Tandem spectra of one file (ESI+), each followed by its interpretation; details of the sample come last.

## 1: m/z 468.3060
86.9697|116
109.1012|90 C8H13+
111.1153|90 C8H15+
119.0918|142
135.1194|113
142.0862|97 C7H12NO2+
151.0383|90 C8H7O3+
155.0142|120
162.9967|98
193.1552|129
201.0594|94
208.8981|96
267.1664|98
273.1848|107
293.0652|110
296.2921|210 C19H38NO+
297.2957|123
304.7420|104
327.2888|999 C20H39O3+
328.2916|152
375.2835|93
465.2806|107
-> LPE 17:0, C22H46NO7P, [M+H]+; lysophosphatidylethanolamine by its class-specific fragments. Retention 404 s.

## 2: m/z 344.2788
81.0712|231 C6H9+
91.0535|211 C7H7+
93.0696|653 C7H9+
95.0855|534 C7H11+
97.1025|742 C7H13+
107.0850|391 C8H11+
109.1007|870 C8H13+
111.0815|259 C7H11O+
111.1179|261 C8H15+
121.1023|999 C9H13+
122.1028|167
123.1169|422 C9H15+
125.0956|164 C8H13O+
135.1152|918 C10H15+
136.1190|166
149.1317|384 C11H17+
163.1498|163 C12H19+
177.1622|174 C13H21+
233.2266|381 C17H29+
234.2283|295
280.2654|315 C18H34NO+ loss of CH2O2 + H2O
326.2629|205
-> Ion formula C19H38NO4+; adduct and structure open. Class: Carboxylic acids and derivatives. Estimated probability 1.00. Retention 425 s.

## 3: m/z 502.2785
99.0440|30
107.0854|81 C8H11+
111.0420|56
117.0709|40
119.0856|999 C9H11+
120.0894|181
121.0938|42
129.0532|102 C6H9O3+
133.0645|41 C9H9O+
135.0808|104 C9H11O+
143.0710|37
217.1053|122 C10H17O5+
271.0847|30
279.0518|28
301.1350|37
301.2198|32
331.1348|29
351.1797|38
358.2290|59
392.1315|34
410.1418|46
485.2473|38
-> Formula only (level 4): C28H36O7, [M+NH4]+. Retention 426 s.

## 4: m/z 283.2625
79.0543|240 C6H7+
81.0684|190 C6H9+
83.0886|221
91.0546|171 C7H7+
93.0705|481 C7H9+
95.0849|448 C7H11+
97.0641|455 C6H9O+
97.1015|487 C7H13+
107.0854|794 C8H11+
109.1012|375 C8H13+
111.0805|233 C7H11O+
111.1173|241 C8H15+
121.1016|999 C9H13+
122.1040|171
125.0942|317
135.1171|465 C10H15+
139.1095|300
149.1325|518 C11H17+
153.1281|251 C10H17O+
163.1478|296
177.1608|383
181.1635|166
-> Ion formula C18H35O2+; adduct and structure open. Estimated probability 1.00. Retention 438 s.

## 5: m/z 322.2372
94.0658|61 C6H8N+
108.0450|110 C6H6NO+
109.0524|56
122.0593|144 C7H8NO+
122.0989|52
124.0754|54 C7H10NO+
134.0611|61 C8H8NO+
136.0387|115 C7H6NO2+
136.0743|185 C8H10NO+
137.0467|56
148.0749|57 C9H10NO+
150.0552|252 C8H8NO2+
150.0912|72 C9H12NO+
164.0689|102 C9H10NO2+
248.2355|166 C17H30N+ loss of C2H2O3
258.2199|61 C18H28N+ loss of CH2O2 + H2O
276.2309|539 C18H30NO+ loss of CH2O2
277.2354|163
286.2155|76 C19H28NO+ loss of 2 H2O
304.2266|999 C19H30NO2+ loss of H2O
305.2300|283
322.2357|644 C19H32NO3+ (precursor)
-> C19H32NO3+; most likely C19H31NO3 as [M+H]+. No structure assigned. Estimated probability 0.97. Retention 462 s.

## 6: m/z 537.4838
95.0846|147 C7H11+
97.1021|306 C7H13+
109.1004|272 C8H13+
111.1165|247 C8H15+
121.1019|220 C9H13+
135.1156|499 C10H15+
137.1318|189 C10H17+
139.1101|167 C9H15O+
149.1342|419 C11H17+
153.1281|278 C10H17O+
163.1475|358 C12H19+
177.1636|184 C13H21+
181.1590|151 C12H21O+
195.1740|282 C13H23O+
233.2247|770 C17H29+
234.2296|254
251.2361|999 C17H31O+
252.2415|257
269.2480|281 C17H33O2+
497.2783|282
501.4590|205
537.4837|454 C34H65O4+ (precursor)
-> Ion formula C34H65O4+; adduct and structure open. Estimated probability 1.00. Retention 498 s.

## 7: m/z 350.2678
94.0644|70 C6H8N+
108.0451|77 C6H6NO+
108.0778|53
122.0597|100 C7H8NO+
134.0603|45 C8H8NO+
135.0713|72
136.0378|69 C7H6NO2+
136.0756|83 C8H10NO+
150.0542|292 C8H8NO2+
150.0894|59
162.0916|47 C10H12NO+
164.0704|67 C9H10NO2+
164.1060|48 C10H14NO+
220.2035|47
276.2689|133 C19H34N+ loss of C2H2O3
286.2488|99
304.2621|595 C20H34NO+ loss of CH2O2
305.2652|94
314.2479|175 C21H32NO+ loss of 2 H2O
332.2572|999 C21H34NO2+ loss of H2O
333.2601|205
350.2674|749 C21H36NO3+ (precursor)
-> C21H36NO3+; most likely C21H35NO3 as [M+H]+. No structure assigned. Estimated probability 0.92. Retention 502 s.
Structure candidates for C21H35NO3 [M+H]+, most likely first: O=Cc1ccc(CCCCCCCCCCCCCCCC(=O)O)[nH]1 (in silico) (0.11) | not listed (0.89)

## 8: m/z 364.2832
105.0676|123
124.0743|209 C7H10NO+
166.0452|154
173.0873|137
175.1501|128 C13H19+
184.1708|122 C11H22NO+
234.2179|177
238.2154|134 C15H28NO+
258.2193|139
262.2160|178 C17H28NO+
264.2323|182 C17H30NO+
276.2311|818 C18H30NO+ loss of C4H8O2
290.2851|135 C20H36N+ loss of C2H2O3
291.2108|194
304.2272|322 C19H30NO2+ loss of C3H8O
318.2785|758 C21H36NO+ loss of CH2O2
319.2815|235
320.2827|115
322.2340|220
328.2623|302 C22H34NO+ loss of 2 H2O
346.2718|660 C22H36NO2+ loss of H2O
364.2830|999 C22H38NO3+ (precursor)
-> Formula C22H37NO3 ([M+H]+), rings plus double bonds: 5. No structure assigned. Retention 504 s.

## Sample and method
Source given for the study: environmental samples
MS platform: maXis
Preparation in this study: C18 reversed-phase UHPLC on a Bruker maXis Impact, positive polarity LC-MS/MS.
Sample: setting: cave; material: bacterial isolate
Data set: Cave Bacteria Metabolic Profiling
